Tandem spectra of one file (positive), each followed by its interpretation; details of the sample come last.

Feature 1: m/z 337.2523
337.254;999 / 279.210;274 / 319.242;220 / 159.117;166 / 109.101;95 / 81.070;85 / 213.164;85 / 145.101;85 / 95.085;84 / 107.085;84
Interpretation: Tentative composition C24H33O+. May be an in-source fragment. Confidence 0.55. tR 5.3 min.
Fragment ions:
  81.070 = C6H9+
  95.085 = C7H11+
  107.085 = C8H11+
  109.101 = C8H13+
  145.101 = C11H13+
  159.117 = C12H15+
  213.164 = C16H21+
  279.210 = C21H27+ (loss of C3H6O)
  319.242 = C24H31+ (loss of H2O)
  337.254 = precursor

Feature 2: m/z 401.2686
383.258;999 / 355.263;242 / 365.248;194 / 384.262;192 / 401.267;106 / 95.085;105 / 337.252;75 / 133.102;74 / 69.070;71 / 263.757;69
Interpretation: Composition C25H37O4+; not identified further. Confidence 0.99. tR 5.3 min.
Fragment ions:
  69.070 = C5H9+
  95.085 = C7H11+
  133.102 = C10H13+
  337.252 = C24H33O+ (loss of CH2O2 + H2O)
  355.263 = C24H35O2+ (loss of CH2O2)
  365.248 = C25H33O2+ (loss of 2 H2O)
  383.258 = C25H35O3+ (loss of H2O)
  401.267 = precursor

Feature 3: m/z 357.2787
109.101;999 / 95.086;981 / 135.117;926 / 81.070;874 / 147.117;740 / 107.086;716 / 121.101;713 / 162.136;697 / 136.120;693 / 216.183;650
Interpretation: Composition C24H37O2+; not identified further. Class: Steroids and steroid derivatives. May be an in-source fragment. Confidence 0.99. tR 5.4 min.
Fragment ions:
  81.070 = C6H9+
  95.086 = C7H11+
  107.086 = C8H11+
  109.101 = C8H13+
  121.101 = C9H13+
  135.117 = C10H15+
  147.117 = C11H15+

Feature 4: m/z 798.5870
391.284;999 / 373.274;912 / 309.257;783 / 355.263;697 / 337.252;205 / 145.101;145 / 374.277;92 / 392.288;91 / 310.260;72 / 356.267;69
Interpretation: Composition C48H80NO8+; not identified further. This ion alone may not settle the call. Confidence 0.93. tR 5.4 min.
Fragment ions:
  145.101 = C11H13+
  309.257 = C23H33+
  337.252 = C24H33O+
  355.263 = C24H35O2+
  373.274 = C24H37O3+
  391.284 = C24H39O4+

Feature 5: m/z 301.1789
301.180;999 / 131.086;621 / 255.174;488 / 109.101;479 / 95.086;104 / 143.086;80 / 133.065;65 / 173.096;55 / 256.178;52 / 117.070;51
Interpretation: Likely formula C19H24O3 ([M+H]+, ion C19H25O3+). Class: Prenol lipids. Confidence 0.98. tR 5.4 min.
Fragment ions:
  95.086 = C7H11+
  109.101 = C8H13+
  117.070 = C9H9+
  131.086 = C10H11+
  133.065 = C9H9O+
  143.086 = C11H11+
  173.096 = C12H13O+
  255.174 = C18H23O+ (loss of CH2O2)
  301.180 = precursor
Structure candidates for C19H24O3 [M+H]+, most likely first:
  Angustanoic acid G, CC(=O)c1ccc2c(c1)CCC1C(C)(C(=O)O)CCCC21C: 0.49
  not listed: 0.51

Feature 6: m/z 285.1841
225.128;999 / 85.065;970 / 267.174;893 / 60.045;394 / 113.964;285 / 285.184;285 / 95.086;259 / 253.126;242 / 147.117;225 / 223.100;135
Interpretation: Composition C19H25O2+; not identified further. Confidence 0.99. tR 5.5 min.
Fragment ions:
  85.065 = C5H9O+
  95.086 = C7H11+
  147.117 = C11H15+
  225.128 = C16H17O+ (loss of C3H8O)
  267.174 = C19H23O+ (loss of H2O)
  285.184 = precursor

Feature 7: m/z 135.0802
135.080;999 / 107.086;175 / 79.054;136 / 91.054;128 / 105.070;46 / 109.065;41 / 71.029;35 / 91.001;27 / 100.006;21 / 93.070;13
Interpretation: Composition C9H11O+; not identified further. Confidence 1.00. tR 5.5 min.
Fragment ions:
  79.054 = C6H7+ (loss of C3H4O)
  91.054 = C7H7+ (loss of C2H4O)
  93.070 = C7H9+ (loss of C2H2O)
  105.070 = C8H9+ (loss of CH2O)
  107.086 = C8H11+ (loss of CO)
  109.065 = C7H9O+ (loss of C2H2)
  135.080 = precursor

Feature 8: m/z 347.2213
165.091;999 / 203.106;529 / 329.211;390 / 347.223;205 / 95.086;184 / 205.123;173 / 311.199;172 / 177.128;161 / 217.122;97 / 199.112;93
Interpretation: Composition C21H31O4+; not identified further. Confidence 1.00. tR 5.5 min.
Fragment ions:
  95.086 = C7H11+
  165.091 = C10H13O2+
  177.128 = C12H17O+
  199.112 = C14H15O+
  203.106 = C13H15O2+
  205.123 = C13H17O2+
  217.122 = C14H17O2+
  329.211 = C21H29O3+ (loss of H2O)
  347.223 = precursor

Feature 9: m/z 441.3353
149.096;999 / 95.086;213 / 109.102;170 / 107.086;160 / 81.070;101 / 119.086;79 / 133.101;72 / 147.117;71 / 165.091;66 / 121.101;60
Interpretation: Composition C29H45O3+; not identified further. Confidence 1.00. tR 5.5 min.
Fragment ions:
  81.070 = C6H9+
  95.086 = C7H11+
  107.086 = C8H11+
  109.102 = C8H13+
  119.086 = C9H11+
  121.101 = C9H13+
  133.101 = C10H13+
  147.117 = C11H15+
  149.096 = C10H13O+
  165.091 = C10H13O2+

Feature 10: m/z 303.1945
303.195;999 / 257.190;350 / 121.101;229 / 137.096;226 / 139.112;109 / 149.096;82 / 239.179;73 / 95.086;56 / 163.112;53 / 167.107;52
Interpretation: Likely formula C19H26O3 ([M+H]+, ion C19H27O3+). Class: Prenol lipids. Confidence 0.81. tR 5.5 min.
Fragment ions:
  95.086 = C7H11+
  121.101 = C9H13+
  137.096 = C9H13O+
  139.112 = C9H15O+
  149.096 = C10H13O+
  163.112 = C11H15O+
  167.107 = C10H15O2+
  239.179 = C18H23+ (loss of CH2O2 + H2O)
  257.190 = C18H25O+ (loss of CH2O2)
  303.195 = precursor
Structure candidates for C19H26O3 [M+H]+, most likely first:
  CC1(C(=O)O)CCCC2(C)C3=CCC4CC3(CCC12)CC4=O: 0.14
  CC12CCCC3(COC1=O)C1CCC4CC1(CCC23)CC4=O: 0.10
  CC12CCCC3(OC1=O)C2CCC12CC(=O)C(CCC13C)C2: 0.05
  not listed: 0.71

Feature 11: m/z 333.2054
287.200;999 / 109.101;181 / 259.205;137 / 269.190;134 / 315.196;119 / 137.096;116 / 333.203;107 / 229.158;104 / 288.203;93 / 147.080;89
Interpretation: Likely formula C20H28O4 ([M+H]+, ion C20H29O4+). Confidence 0.90. tR 5.5 min.
Fragment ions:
  109.101 = C8H13+
  137.096 = C9H13O+
  147.080 = C10H11O+
  229.158 = C16H21O+
  259.205 = C18H27O+ (loss of C2H2O3)
  269.190 = C19H25O+ (loss of CH2O2 + H2O)
  287.200 = C19H27O2+ (loss of CH2O2)
  315.196 = C20H27O3+ (loss of H2O)
  333.203 = precursor

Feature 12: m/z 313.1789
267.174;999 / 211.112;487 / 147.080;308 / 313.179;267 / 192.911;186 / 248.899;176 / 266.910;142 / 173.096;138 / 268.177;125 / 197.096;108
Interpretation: The ion is best explained as C20H25O3+. tR 5.6 min.
Fragment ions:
  147.080 = C10H11O+
  173.096 = C12H13O+
  197.096 = C14H13O+
  211.112 = C15H15O+
  267.174 = C19H23O+ (loss of CH2O2)
  313.179 = precursor

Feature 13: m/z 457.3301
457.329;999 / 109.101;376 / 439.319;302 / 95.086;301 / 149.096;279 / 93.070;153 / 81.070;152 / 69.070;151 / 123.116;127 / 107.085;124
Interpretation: Tentative composition C29H45O4+. Confidence 0.50. tR 5.6 min.
Fragment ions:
  69.070 = C5H9+
  81.070 = C6H9+
  93.070 = C7H9+
  95.086 = C7H11+
  107.085 = C8H11+
  109.101 = C8H13+
  123.116 = C9H15+
  149.096 = C10H13O+
  439.319 = C29H43O3+ (loss of H2O)
  457.329 = precursor

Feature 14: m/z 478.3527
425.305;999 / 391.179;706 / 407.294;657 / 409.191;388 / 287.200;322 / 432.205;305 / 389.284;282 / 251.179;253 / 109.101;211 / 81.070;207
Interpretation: Likely formula C28H44O5 ([M+NH4]+, ion C28H48NO5+). Class: Steroids and steroid derivatives. Confidence 0.93. tR 5.6 min.
Fragment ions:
  81.070 = C6H9+
  109.101 = C8H13+
  251.179 = C19H23+
  287.200 = C19H27O2+
  389.284 = C28H37O+ (loss of H11NO4)
  407.294 = C28H39O2+ (loss of H9NO3)
  425.305 = C28H41O3+ (loss of 2 H2O + NH3)

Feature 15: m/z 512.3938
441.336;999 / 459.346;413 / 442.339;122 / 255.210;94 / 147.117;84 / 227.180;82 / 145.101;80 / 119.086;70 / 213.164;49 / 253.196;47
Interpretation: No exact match. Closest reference: trihydroxycholestanoic acid, CC(CCCC(C)C1CCC2C3C(O)CC4CC(O)CCC4(C)C3CC(O)C12C)C(=O)O ([M+NH4]+ 468.3684), shifted by +44.0262 (+C2H4O). That gives C29H50O6 ([M+NH4]+). Treat the relationship as a lead only. tR 5.6 min.
Fragment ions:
  119.086 = C9H11+
  145.101 = C11H13+
  147.117 = C11H15+
  213.164 = C16H21+
  227.180 = C17H23+
  253.196 = C19H25+
  255.210 = C19H27+
  441.336 = C29H45O3+ (loss of H9NO3)
  459.346 = C29H47O4+ (loss of 2 H2O + NH3)

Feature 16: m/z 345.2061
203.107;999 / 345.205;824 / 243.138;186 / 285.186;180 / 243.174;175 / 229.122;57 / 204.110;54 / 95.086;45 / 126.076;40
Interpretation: Likely formula C21H28O4 ([M+H]+, ion C21H29O4+). Class: Prenol lipids. Confidence 0.97. tR 5.7 min.
Fragment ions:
  95.086 = C7H11+
  203.107 = C13H15O2+
  229.122 = C15H17O2+
  243.138 = C16H19O2+
  243.174 = C17H23O+
  285.186 = C19H25O2+ (loss of C2H4O2)
  345.205 = precursor
Structure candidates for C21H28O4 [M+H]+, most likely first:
  COC(=O)C1(C)CCCC2(C)c3cc(O)c(C(C)C)cc3C(=O)CC12: 0.13
  COC(=O)C1(C)CCCC2(C)c3cc(OC)c(C(C)=O)cc3CCC12: 0.10
  COC(=O)C1(C)CCCC2(C)c3ccc(C(C)C)cc3OC(=O)CC12: 0.05
  not listed: 0.72

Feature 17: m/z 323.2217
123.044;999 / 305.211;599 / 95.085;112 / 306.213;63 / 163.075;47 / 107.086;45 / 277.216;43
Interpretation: Likely formula C19H30O4 ([M+H]+, ion C19H31O4+). Confidence 0.97. tR 5.7 min.
Fragment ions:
  95.085 = C7H11+
  107.086 = C8H11+
  123.044 = C7H7O2+
  163.075 = C10H11O2+
  277.216 = C18H29O2+ (loss of CH2O2)
  305.211 = C19H29O3+ (loss of H2O)
Structure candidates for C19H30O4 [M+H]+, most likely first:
  O=C(O)CCCCCCCCCCCCc1cc(O)cc(O)c1 (in silico): 0.17
  not listed: 0.83

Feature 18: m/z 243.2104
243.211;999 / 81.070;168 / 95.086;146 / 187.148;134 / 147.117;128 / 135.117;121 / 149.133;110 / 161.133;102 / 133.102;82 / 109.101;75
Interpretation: Composition C18H27+; not identified further. Confidence 1.00. tR 5.7 min.
Fragment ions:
  81.070 = C6H9+
  95.086 = C7H11+
  109.101 = C8H13+
  133.102 = C10H13+
  135.117 = C10H15+
  147.117 = C11H15+ (loss of C7H12)
  149.133 = C11H17+ (loss of C7H10)
  161.133 = C12H17+ (loss of C6H10)
  187.148 = C14H19+ (loss of C4H8)
  243.211 = precursor

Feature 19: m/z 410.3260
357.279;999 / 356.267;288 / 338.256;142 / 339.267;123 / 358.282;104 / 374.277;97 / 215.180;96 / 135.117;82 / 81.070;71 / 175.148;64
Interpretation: Level 3: C24H40O4 | [M+NH4]+ | Deoxycholic acid or isomer | C12CC(O)C3(C)C(C(C)CCC(=O)O)CCC3C1CCC1CC(O)CCC12C Alternative with the same formula: ChenoDeoxyCholic acid (CC(CCC(=O)O)C1CCC2C3C(O)CC4CC(O)CCC4(C)C3CCC12C). Class: Steroids and steroid derivatives. tR 5.7 min.
Fragment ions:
  81.070 = C6H9+
  135.117 = C10H15+
  175.148 = C13H19+
  215.180 = C16H23+
  339.267 = C24H35O+ (loss of H9NO3)
  357.279 = C24H37O2+ (loss of 2 H2O + NH3)

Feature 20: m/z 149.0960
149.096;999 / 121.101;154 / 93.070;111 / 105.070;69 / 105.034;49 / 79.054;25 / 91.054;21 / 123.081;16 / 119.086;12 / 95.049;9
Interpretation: Composition C10H13O+; not identified further. Confidence 1.00. tR 5.7 min.
Fragment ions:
  79.054 = C6H7+ (loss of C4H6O)
  91.054 = C7H7+ (loss of C3H6O)
  93.070 = C7H9+ (loss of C3H4O)
  95.049 = C6H7O+ (loss of C4H6)
  105.034 = C7H5O+ (loss of C3H8)
  105.070 = C8H9+ (loss of C2H4O)
  119.086 = C9H11+ (loss of CH2O)
  121.101 = C9H13+ (loss of CO)
  123.081 = C8H11O+ (loss of C2H2)
  149.096 = precursor

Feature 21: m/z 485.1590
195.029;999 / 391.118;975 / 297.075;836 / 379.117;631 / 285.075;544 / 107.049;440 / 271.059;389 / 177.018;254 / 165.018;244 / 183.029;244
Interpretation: Likely formula C29H24O7 ([M+H]+, ion C29H25O7+). Class: Diarylheptanoids. Confidence 1.00. tR 5.8 min.
Fragment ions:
  107.049 = C7H7O+
  165.018 = C8H5O4+
  177.018 = C9H5O4+
  183.029 = C8H7O5+
  195.029 = C9H7O5+
  271.059 = C15H11O5+
  285.075 = C16H13O5+
  297.075 = C17H13O5+
  379.117 = C22H19O6+
  391.118 = C23H19O6+ (loss of C6H6O)

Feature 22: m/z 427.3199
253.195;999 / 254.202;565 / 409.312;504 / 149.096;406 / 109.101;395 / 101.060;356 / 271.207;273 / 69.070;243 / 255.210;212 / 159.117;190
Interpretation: Composition C28H43O3+; not identified further. Class: Steroids and steroid derivatives. Confidence 0.99. tR 5.8 min.
Fragment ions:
  69.070 = C5H9+
  101.060 = C5H9O2+
  109.101 = C8H13+
  149.096 = C10H13O+
  159.117 = C12H15+
  253.195 = C19H25+
  254.202 = C19H26+•
  255.210 = C19H27+
  271.207 = C19H27O+
  409.312 = C28H41O2+ (loss of H2O)

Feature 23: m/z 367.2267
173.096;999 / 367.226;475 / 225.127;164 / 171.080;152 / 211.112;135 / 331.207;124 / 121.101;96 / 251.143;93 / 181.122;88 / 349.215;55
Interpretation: Composition C24H31O3+; not identified further. Class: Steroids and steroid derivatives. Confidence 1.00. tR 5.9 min.
Fragment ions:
  121.101 = C9H13+
  171.080 = C12H11O+
  173.096 = C12H13O+
  181.122 = C11H17O2+
  211.112 = C15H15O+
  225.127 = C16H17O+
  251.143 = C18H19O+
  331.207 = C24H27O+ (loss of 2 H2O)
  349.215 = C24H29O2+ (loss of H2O)
  367.226 = precursor

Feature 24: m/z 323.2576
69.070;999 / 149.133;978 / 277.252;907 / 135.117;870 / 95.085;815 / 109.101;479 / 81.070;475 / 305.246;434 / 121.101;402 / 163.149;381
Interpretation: Likely formula C20H34O3 ([M+H]+, ion C20H35O3+). Class: Prenol lipids. Confidence 0.87. tR 5.9 min.
Fragment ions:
  69.070 = C5H9+
  81.070 = C6H9+
  95.085 = C7H11+
  109.101 = C8H13+
  121.101 = C9H13+
  135.117 = C10H15+
  149.133 = C11H17+
  163.149 = C12H19+
  277.252 = C19H33O+ (loss of CH2O2)
Structure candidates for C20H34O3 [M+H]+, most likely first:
  Imbricatolic Acid, C=C1CCC2C(C)(C(=O)O)CCCC2(C)C1CCC(C)CCO: 0.13
  not listed: 0.87

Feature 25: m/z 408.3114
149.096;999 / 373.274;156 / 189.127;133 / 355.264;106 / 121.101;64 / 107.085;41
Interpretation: Likely formula C24H38O4 ([M+NH4]+, ion C24H42NO4+). Confidence 0.98. tR 5.9 min.
Fragment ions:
  107.085 = C8H11+
  121.101 = C9H13+
  149.096 = C10H13O+
  189.127 = C13H17O+
  355.264 = C24H35O2+ (loss of 2 H2O + NH3)
  373.274 = C24H37O3+ (loss of H2O + NH3)

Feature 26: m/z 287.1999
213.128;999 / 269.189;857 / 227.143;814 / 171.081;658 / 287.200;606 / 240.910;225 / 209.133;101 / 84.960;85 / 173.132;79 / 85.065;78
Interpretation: Likely formula C19H26O2 ([M+H]+, ion C19H27O2+). Class: Prenol lipids. Confidence 0.92. tR 6.0 min.
Fragment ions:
  85.065 = C5H9O+
  171.081 = C12H11O+
  173.132 = C13H17+
  209.133 = C16H17+ (loss of C3H10O2)
  213.128 = C15H17O+ (loss of C4H10O)
  227.143 = C16H19O+ (loss of C3H8O)
  269.189 = C19H25O+ (loss of H2O)
  287.200 = precursor
Structure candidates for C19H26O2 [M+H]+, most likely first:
  19-Nor-4-hydroxyabieta-8,11,13-trien-7-one, CC(C)c1ccc2c(c1)C(=O)CC1C(C)(O)CCCC21C: 0.40
  1,12-dihydroxy-20-norabieta-5(10),8,11,13-tetraene, CC(C)c1cc2c(cc1O)C1=C(CC2)C(C)(C)CCC1O: 0.10
  COc1cc2c(cc1C(C)C)C=C1C(C)(O)CCCC12C: 0.06
  not listed: 0.44

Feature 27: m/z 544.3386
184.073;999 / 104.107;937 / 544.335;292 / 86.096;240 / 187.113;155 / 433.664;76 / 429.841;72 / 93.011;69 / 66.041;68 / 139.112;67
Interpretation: lysophosphatidylcholine; LPC 20:4; C28H50NO7P; [M+H]+. The chain is known only by its carbons and double bonds. tR 6.1 min.
Fragment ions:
  86.096 = C5H12N+
  104.107 = C5H14NO+
  139.112 = C9H15O+
  184.073 = C5H15NO4P+
  187.113 = C13H15O+
  544.335 = precursor

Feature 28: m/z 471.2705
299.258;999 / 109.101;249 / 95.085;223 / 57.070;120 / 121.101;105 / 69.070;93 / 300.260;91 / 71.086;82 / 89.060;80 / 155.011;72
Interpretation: Lipid LPG 15:0 (C21H43O9P, [M+H]+); chains and positions are not fixed. Confidence 0.90. tR 6.1 min.
Fragment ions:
  57.070 = C4H9+
  69.070 = C5H9+
  71.086 = C5H11+
  89.060 = C4H9O2+
  95.085 = C7H11+
  109.101 = C8H13+
  121.101 = C9H13+
  155.011 = C3H8O5P+
  299.258 = C18H35O3+

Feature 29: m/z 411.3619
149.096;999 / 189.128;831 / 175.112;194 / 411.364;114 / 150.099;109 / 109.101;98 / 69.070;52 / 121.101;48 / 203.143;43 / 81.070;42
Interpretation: Composition C29H47O+; not identified further. Class: Prenol lipids. Confidence 0.99. tR 6.1 min.
Fragment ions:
  69.070 = C5H9+
  81.070 = C6H9+
  109.101 = C8H13+
  121.101 = C9H13+
  149.096 = C10H13O+
  175.112 = C12H15O+
  189.128 = C13H17O+
  203.143 = C14H19O+
  411.364 = precursor

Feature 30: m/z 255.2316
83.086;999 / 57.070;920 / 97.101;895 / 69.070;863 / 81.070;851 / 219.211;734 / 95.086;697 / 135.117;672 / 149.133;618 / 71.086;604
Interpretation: Composition C16H31O2+; not identified further. Class: Fatty Acyls. Confidence 1.00. tR 6.1 min.
Fragment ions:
  57.070 = C4H9+
  69.070 = C5H9+
  71.086 = C5H11+
  81.070 = C6H9+
  83.086 = C6H11+
  95.086 = C7H11+
  97.101 = C7H13+
  135.117 = C10H15+
  219.211 = C16H27+ (loss of 2 H2O)

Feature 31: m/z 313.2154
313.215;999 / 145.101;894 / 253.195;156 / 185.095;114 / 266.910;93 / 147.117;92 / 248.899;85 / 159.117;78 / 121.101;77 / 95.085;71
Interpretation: Composition C21H29O2+; not identified further. Confidence 0.99. tR 6.1 min.
Fragment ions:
  95.085 = C7H11+
  121.101 = C9H13+
  145.101 = C11H13+
  147.117 = C11H15+
  159.117 = C12H15+
  185.095 = C13H13O+
  253.195 = C19H25+ (loss of C2H4O2)
  313.215 = precursor

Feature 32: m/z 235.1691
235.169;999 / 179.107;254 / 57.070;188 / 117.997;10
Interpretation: Likely formula C15H22O2 ([M+H]+, ion C15H23O2+). Confidence 0.95. tR 6.2 min.
Fragment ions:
  57.070 = C4H9+
  179.107 = C11H15O2+ (loss of C4H8)
  235.169 = precursor
Structure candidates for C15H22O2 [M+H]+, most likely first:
  3,5-Ditert-butyl-4-hydroxybenzaldehyde, CC(C)(C)c1cc(C=O)cc(C(C)(C)C)c1O: 0.48
  3,5-Di-tert-butylsalicylaldehyde, CC(C)(C)c1cc(C=O)c(O)c(C(C)(C)C)c1: 0.07
  1-(4-butoxyphenyl)pentan-1-one, CCCCOc1ccc(C(=O)CCCC)cc1: 0.04
  not listed: 0.41

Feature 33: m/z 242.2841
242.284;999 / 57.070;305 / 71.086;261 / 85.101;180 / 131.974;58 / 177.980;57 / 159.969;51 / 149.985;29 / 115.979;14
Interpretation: Composition C16H36N+; not identified further. Class: Organonitrogen compounds. Confidence 1.00. tR 6.2 min.
Fragment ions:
  57.070 = C4H9+
  71.086 = C5H11+
  85.101 = C6H13+
  242.284 = precursor

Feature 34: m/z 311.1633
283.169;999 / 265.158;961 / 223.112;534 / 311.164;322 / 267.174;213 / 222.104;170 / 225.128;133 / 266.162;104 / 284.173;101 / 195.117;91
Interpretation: Composition C20H23O3+; not identified further. Confidence 0.97. tR 6.2 min.
Fragment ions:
  195.117 = C15H15+
  222.104 = C16H14O+•
  223.112 = C16H15O+ (loss of C4H8O2)
  225.128 = C16H17O+ (loss of C4H6O2)
  265.158 = C19H21O+ (loss of CH2O2)
  267.174 = C19H23O+ (loss of CO2)
  283.169 = C19H23O2+ (loss of CO)
  311.164 = precursor

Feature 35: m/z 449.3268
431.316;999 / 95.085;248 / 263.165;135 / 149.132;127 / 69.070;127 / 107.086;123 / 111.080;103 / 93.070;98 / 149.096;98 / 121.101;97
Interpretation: Composition C27H45O5+; not identified further. Confidence 0.94. tR 6.3 min.
Fragment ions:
  69.070 = C5H9+
  93.070 = C7H9+
  95.085 = C7H11+
  107.086 = C8H11+
  111.080 = C7H11O+
  121.101 = C9H13+
  149.096 = C10H13O+
  149.132 = C11H17+
  263.165 = C16H23O3+
  431.316 = C27H43O4+ (loss of H2O)

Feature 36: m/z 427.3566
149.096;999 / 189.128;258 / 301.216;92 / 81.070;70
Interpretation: Composition C29H47O2+; not identified further. Class: Prenol lipids. Confidence 1.00. tR 6.4 min.
Fragment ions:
  81.070 = C6H9+
  149.096 = C10H13O+
  189.128 = C13H17O+
  301.216 = C20H29O2+

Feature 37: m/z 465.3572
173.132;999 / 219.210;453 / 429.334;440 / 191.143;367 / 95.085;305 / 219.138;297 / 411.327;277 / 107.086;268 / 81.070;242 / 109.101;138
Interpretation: Composition C28H49O5+; not identified further. Confidence 0.99. tR 6.4 min.
Fragment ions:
  81.070 = C6H9+
  95.085 = C7H11+
  107.086 = C8H11+
  109.101 = C8H13+
  173.132 = C13H17+
  191.143 = C13H19O+
  219.138 = C14H19O2+
  219.210 = C16H27+
  411.327 = C28H43O2+ (loss of 3 H2O)

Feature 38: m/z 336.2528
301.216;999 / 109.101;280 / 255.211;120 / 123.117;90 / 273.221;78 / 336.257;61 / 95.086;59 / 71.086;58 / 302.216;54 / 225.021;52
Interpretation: Likely formula C20H30O3 ([M+NH4]+, ion C20H34NO3+). Confidence 0.94. tR 6.4 min.
Fragment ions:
  71.086 = C5H11+
  95.086 = C7H11+
  109.101 = C8H13+
  123.117 = C9H15+
  255.211 = C19H27+ (loss of CH7NO3)
  273.221 = C19H29O+ (loss of CH5NO2)
  301.216 = C20H29O2+ (loss of H2O + NH3)
  336.257 = precursor
Structure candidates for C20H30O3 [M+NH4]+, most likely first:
  12-Hydroxyabietic acid, CC(C)C1=CC2=CCC3C(C)(C(=O)O)CCCC3(C)C2CC1O: 0.07
  7alpha-Hydroxykaur-16-en-19-oic acid, C=C1CC23CC1CCC2C1(C)CCCC(C)(C(=O)O)C1CC3O: 0.04
  not listed: 0.89

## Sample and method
Source: Rattus norvegicus
Instrument: maXis
Study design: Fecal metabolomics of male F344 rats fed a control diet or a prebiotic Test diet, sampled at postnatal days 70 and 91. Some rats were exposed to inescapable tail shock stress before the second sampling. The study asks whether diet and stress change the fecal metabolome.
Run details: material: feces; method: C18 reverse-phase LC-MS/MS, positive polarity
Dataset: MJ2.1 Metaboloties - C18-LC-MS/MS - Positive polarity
Tags: MJ2.1 metabolites
